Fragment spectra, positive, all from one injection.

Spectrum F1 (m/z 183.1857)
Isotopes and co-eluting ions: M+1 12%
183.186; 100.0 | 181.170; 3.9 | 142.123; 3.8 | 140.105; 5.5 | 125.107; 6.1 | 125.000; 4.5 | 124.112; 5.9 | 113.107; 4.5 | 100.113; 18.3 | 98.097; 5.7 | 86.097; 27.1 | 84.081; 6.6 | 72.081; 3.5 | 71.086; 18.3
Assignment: Ion formula C11H23N2+; adduct and structure open. Confidence 0.99. RT 814 s. CE 30.
Assigned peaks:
  183.186: C11H23N2+ precursor
  125.107: C7H13N2+
  124.112: C8H14N+
  113.107: C6H13N2+
  100.113: C6H14N+
  98.097: C6H12N+
  86.097: C5H12N+
  84.081: C5H10N+
  72.081: C4H10N+
  71.086: C5H11+

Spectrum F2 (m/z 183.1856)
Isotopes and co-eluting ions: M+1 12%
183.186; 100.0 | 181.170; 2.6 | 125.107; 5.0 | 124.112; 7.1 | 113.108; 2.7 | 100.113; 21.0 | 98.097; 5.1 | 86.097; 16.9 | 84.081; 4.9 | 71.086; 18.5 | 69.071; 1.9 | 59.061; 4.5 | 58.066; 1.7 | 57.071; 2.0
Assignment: Ion formula C11H23N2+; adduct and structure open. Confidence 0.99. RT 803 s. CE 30.
Assigned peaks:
  183.186: C11H23N2+ precursor
  125.107: C7H13N2+
  124.112: C8H14N+
  113.108: C6H13N2+
  100.113: C6H14N+
  98.097: C6H12N+
  86.097: C5H12N+
  84.081: C5H10N+
  71.086: C5H11+
  69.071: C5H9+
  59.061: C2H7N2+
  58.066: C3H8N+
  57.071: C4H9+

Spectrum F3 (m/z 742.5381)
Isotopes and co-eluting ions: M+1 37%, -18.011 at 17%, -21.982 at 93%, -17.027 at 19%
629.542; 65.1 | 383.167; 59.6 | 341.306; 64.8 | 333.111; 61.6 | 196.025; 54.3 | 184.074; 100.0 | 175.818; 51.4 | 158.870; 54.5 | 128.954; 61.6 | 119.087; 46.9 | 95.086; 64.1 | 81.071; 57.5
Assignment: Tentative composition C41H77NO8P+. Class: Glycerophospholipids. Confidence 0.79. RT 820 s. CE 30.
Assigned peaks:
  629.542: C40H71NO4+•
  341.306: C21H41O3+
  333.111: C14H22O7P+
  196.025: C8H6NO5+
  184.074: C5H15NO4P+
  119.087: C9H11+
  95.086: C7H11+
  81.071: C6H9+

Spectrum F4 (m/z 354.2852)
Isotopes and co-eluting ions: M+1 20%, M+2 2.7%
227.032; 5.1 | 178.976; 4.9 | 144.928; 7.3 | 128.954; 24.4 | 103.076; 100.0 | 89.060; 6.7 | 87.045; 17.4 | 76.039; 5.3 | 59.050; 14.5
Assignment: C17H40NO6+; most likely C17H36O6 as [M+NH4]+. No structure assigned. Class: Organooxygen compounds. Confidence 0.90. RT 816 s. CE 30.
Candidates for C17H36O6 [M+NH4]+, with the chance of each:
  CCCCOCCOCCOCOCCOCCOCCCC: 23%
  other: 77%
Assigned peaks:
  103.076: C5H11O2+
  89.060: C4H9O2+
  87.045: C4H7O2+
  59.050: C3H7O+

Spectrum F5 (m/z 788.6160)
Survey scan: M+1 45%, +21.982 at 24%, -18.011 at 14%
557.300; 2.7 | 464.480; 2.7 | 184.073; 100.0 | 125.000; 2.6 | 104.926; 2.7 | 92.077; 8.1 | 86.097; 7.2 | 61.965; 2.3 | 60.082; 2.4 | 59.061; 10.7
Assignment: phosphatidylcholine; PC 36:1; C44H86NO8P; [M+H]+. RT 803 s. CE 30.
Assigned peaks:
  184.073: C5H15NO4P+
  86.097: C5H12N+

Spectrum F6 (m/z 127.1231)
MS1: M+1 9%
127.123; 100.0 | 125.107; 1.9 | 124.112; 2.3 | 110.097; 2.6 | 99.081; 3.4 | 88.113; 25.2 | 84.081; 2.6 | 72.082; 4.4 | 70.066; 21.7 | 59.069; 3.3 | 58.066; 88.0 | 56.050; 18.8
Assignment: Ion formula C7H15N2+; adduct and structure open. Confidence 0.97. RT 811 s. CE 30.
Assigned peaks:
  127.123: C7H15N2+ precursor
  88.113: C5H14N+
  72.082: C4H10N+
  70.066: C4H8N+
  58.066: C3H8N+
  56.050: C3H6N+

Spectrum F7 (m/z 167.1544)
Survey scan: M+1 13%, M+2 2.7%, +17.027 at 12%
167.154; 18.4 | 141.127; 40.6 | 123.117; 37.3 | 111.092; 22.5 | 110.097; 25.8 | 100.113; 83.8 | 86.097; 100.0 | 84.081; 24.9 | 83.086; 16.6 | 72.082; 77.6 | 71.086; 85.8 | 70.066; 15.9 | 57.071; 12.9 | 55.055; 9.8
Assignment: Ion formula C10H19N2+; adduct and structure open. Confidence 0.93. RT 800 s. CE 30.
Assigned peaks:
  167.154: C10H19N2+ precursor
  123.117: C9H15+
  111.092: C6H11N2+
  110.097: C7H12N+
  100.113: C6H14N+
  86.097: C5H12N+
  84.081: C5H10N+
  83.086: C6H11+
  72.082: C4H10N+
  71.086: C5H11+
  70.066: C4H8N+
  57.071: C4H9+
  55.055: C4H7+

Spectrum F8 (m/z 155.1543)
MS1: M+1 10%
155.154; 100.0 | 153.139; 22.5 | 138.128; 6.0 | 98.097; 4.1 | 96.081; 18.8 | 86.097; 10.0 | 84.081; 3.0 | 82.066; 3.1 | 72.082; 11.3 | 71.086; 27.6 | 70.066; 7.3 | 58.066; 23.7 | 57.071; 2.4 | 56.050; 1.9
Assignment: Ion formula C9H19N2+; adduct and structure open. Confidence 0.98. RT 818 s. CE 30.
Assigned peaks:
  155.154: C9H19N2+ precursor
  138.128: C9H16N+
  98.097: C6H12N+
  96.081: C6H10N+
  86.097: C5H12N+
  84.081: C5H10N+
  82.066: C5H8N+
  72.082: C4H10N+
  71.086: C5H11+
  70.066: C4H8N+
  58.066: C3H8N+
  57.071: C4H9+
  56.050: C3H6N+

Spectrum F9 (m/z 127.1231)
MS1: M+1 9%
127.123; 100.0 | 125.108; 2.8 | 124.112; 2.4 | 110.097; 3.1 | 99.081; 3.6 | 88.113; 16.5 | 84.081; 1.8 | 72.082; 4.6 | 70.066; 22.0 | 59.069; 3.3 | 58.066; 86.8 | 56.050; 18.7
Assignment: Ion formula C7H15N2+; adduct and structure open. Confidence 0.97. RT 799 s. CE 30.
Assigned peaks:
  127.123: C7H15N2+ precursor
  88.113: C5H14N+
  72.082: C4H10N+
  70.066: C4H8N+
  58.066: C3H8N+
  56.050: C3H6N+

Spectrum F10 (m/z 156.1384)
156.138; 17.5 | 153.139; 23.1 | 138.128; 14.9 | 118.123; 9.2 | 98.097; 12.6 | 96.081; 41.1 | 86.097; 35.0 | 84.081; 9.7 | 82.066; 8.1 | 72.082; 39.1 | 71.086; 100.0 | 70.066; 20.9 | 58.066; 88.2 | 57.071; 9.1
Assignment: C9H18NO+; most likely C9H17NO as [M+H]+. No structure assigned. Confidence 0.93. RT 815 s. CE 30.
Assigned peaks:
  156.138: C9H18NO+ precursor
  138.128: C9H16N+
  118.123: C6H16NO+
  98.097: C6H12N+
  96.081: C6H10N+
  86.097: C5H12N+
  84.081: C5H10N+
  82.066: C5H8N+
  72.082: C4H10N+
  71.086: C5H11+
  70.066: C4H8N+
  58.066: C3H8N+
  57.071: C4H9+

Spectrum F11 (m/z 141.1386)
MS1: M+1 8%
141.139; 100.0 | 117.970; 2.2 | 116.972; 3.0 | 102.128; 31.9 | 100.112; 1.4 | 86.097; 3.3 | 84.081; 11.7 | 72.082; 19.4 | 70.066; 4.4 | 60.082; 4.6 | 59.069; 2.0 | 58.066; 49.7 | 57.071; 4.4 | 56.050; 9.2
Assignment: C8H17N2+; most likely C8H16N2 as [M+H]+. No structure assigned. Confidence 0.72. RT 809 s. CE 30.
Assigned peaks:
  141.139: C8H17N2+ precursor
  102.128: C6H16N+
  86.097: C5H12N+
  84.081: C5H10N+
  72.082: C4H10N+
  70.066: C4H8N+
  60.082: C3H10N+
  58.066: C3H8N+
  57.071: C4H9+
  56.050: C3H6N+

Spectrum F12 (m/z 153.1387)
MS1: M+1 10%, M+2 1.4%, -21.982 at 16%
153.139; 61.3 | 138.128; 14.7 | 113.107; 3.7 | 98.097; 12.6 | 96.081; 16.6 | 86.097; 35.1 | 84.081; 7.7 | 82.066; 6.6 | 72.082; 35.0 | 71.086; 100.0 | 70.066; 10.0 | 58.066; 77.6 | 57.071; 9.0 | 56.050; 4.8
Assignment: Ion formula C9H17N2+; adduct and structure open. Confidence 0.99. RT 815 s. CE 30.
Assigned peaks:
  153.139: C9H17N2+ precursor
  98.097: C6H12N+
  96.081: C6H10N+
  86.097: C5H12N+
  84.081: C5H10N+
  82.066: C5H8N+
  72.082: C4H10N+
  71.086: C5H11+
  70.066: C4H8N+
  58.066: C3H8N+
  57.071: C4H9+
  56.050: C3H6N+

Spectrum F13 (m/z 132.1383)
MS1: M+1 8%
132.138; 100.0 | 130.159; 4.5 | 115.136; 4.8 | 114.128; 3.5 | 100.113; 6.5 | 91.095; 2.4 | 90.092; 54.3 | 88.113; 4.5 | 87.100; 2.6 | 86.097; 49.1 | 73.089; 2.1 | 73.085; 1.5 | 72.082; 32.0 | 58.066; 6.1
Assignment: Ion formula C7H18NO+; adduct and structure open. Class: Organonitrogen compounds. Confidence 1.00. RT 811 s. CE 30.
Assigned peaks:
  132.138: C7H18NO+ precursor
  114.128: C7H16N+
  100.113: C6H14N+
  90.092: C4H12NO+
  88.113: C5H14N+
  86.097: C5H12N+
  72.082: C4H10N+
  58.066: C3H8N+

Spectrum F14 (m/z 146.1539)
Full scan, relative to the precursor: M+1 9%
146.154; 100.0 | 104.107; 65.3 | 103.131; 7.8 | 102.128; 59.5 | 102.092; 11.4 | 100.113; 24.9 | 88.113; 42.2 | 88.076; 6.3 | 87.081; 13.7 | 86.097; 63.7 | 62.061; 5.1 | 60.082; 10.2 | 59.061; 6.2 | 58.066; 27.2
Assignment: Ion formula C8H20NO+; adduct and structure open. Class: Organonitrogen compounds. Confidence 0.93. RT 800 s. CE 30.
Assigned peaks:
  146.154: C8H20NO+ precursor
  104.107: C5H14NO+
  102.128: C6H16N+
  102.092: C5H12NO+
  100.113: C6H14N+
  88.113: C5H14N+
  88.076: C4H10NO+
  87.081: C5H11O+
  86.097: C5H12N+
  62.061: C2H8NO+
  60.082: C3H10N+
  58.066: C3H8N+

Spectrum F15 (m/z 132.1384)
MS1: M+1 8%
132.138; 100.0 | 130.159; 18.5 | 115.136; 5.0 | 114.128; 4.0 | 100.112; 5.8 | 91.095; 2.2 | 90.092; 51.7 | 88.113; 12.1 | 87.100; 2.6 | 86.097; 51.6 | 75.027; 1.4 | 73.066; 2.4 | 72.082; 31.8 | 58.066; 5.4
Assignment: Ion formula C7H18NO+; adduct and structure open. Class: Organonitrogen compounds. Confidence 0.99. RT 799 s. CE 30.
Assigned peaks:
  132.138: C7H18NO+ precursor
  114.128: C7H16N+
  100.112: C6H14N+
  90.092: C4H12NO+
  88.113: C5H14N+
  86.097: C5H12N+
  73.066: C4H9O+
  72.082: C4H10N+
  58.066: C3H8N+

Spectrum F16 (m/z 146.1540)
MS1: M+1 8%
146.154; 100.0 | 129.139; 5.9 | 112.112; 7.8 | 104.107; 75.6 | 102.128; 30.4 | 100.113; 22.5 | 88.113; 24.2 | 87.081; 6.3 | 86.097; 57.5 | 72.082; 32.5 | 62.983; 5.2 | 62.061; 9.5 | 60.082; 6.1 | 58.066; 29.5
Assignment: Ion formula C8H20NO+; adduct and structure open. Class: Organonitrogen compounds. Confidence 0.93. RT 811 s. CE 30.
Assigned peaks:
  146.154: C8H20NO+ precursor
  112.112: C7H14N+
  104.107: C5H14NO+
  102.128: C6H16N+
  100.113: C6H14N+
  88.113: C5H14N+
  87.081: C5H11O+
  86.097: C5H12N+
  72.082: C4H10N+
  62.061: C2H8NO+
  60.082: C3H10N+
  58.066: C3H8N+

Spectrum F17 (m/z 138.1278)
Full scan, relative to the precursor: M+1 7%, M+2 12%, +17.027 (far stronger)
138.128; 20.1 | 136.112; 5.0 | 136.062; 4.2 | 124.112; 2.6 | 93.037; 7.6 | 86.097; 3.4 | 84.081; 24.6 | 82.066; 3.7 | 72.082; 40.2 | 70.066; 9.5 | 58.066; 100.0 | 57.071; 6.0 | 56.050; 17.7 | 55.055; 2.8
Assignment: Ion formula C9H16N+; adduct and structure open. Confidence 0.99. RT 798 s. CE 30.
Assigned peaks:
  138.128: C9H16N+ precursor
  84.081: C5H10N+
  72.082: C4H10N+
  70.066: C4H8N+
  58.066: C3H8N+
  57.071: C4H9+
  56.050: C3H6N+

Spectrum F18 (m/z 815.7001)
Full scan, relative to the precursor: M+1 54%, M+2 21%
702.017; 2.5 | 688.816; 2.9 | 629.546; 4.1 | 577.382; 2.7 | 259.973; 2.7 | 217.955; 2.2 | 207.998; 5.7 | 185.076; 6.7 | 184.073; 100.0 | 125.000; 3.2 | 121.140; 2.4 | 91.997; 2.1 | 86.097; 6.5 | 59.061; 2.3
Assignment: [M+H]+ of SM 42:1;O2, C47H95N2O6P (rule-based lipid annotation). RT 807 s. CE 30.
Assigned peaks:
  184.073: C5H15NO4P+
  86.097: C5H12N+

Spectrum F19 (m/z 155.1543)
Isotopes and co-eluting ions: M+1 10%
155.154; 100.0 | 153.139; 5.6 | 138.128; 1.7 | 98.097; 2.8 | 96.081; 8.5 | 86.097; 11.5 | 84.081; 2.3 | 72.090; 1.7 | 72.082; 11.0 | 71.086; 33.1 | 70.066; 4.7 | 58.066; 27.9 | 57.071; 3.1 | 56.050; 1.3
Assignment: Ion formula C9H19N2+; adduct and structure open. Confidence 0.98. RT 806 s. CE 30.
Assigned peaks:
  155.154: C9H19N2+ precursor
  138.128: C9H16N+
  98.097: C6H12N+
  96.081: C6H10N+
  86.097: C5H12N+
  84.081: C5H10N+
  72.082: C4H10N+
  71.086: C5H11+
  70.066: C4H8N+
  58.066: C3H8N+
  57.071: C4H9+

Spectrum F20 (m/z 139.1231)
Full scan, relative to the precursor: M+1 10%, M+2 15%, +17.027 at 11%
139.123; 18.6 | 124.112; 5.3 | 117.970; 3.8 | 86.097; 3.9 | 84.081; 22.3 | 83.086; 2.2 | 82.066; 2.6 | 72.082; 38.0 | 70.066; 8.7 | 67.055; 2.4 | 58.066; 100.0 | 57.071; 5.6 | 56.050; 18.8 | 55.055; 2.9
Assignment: Ion formula C8H15N2+; adduct and structure open. Confidence 1.00. RT 820 s. CE 30.
Assigned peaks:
  139.123: C8H15N2+ precursor
  84.081: C5H10N+
  72.082: C4H10N+
  70.066: C4H8N+
  58.066: C3H8N+
  57.071: C4H9+
  56.050: C3H6N+

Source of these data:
Species: Homo sapiens
Instrument: Thermo Q Exactive Orbitrap
Study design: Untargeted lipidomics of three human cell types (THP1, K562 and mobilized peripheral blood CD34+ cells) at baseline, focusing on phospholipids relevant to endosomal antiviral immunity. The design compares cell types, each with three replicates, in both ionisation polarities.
Sample metadata: material: cultured cells; strain: THP1; genotype: IFITM3 overexpression; chromatography: Reversed phase; ACQUITY UPLC HSS T3 (150 x 2.1mm,1.8um); group: THP1 Oe-IFITM3
Data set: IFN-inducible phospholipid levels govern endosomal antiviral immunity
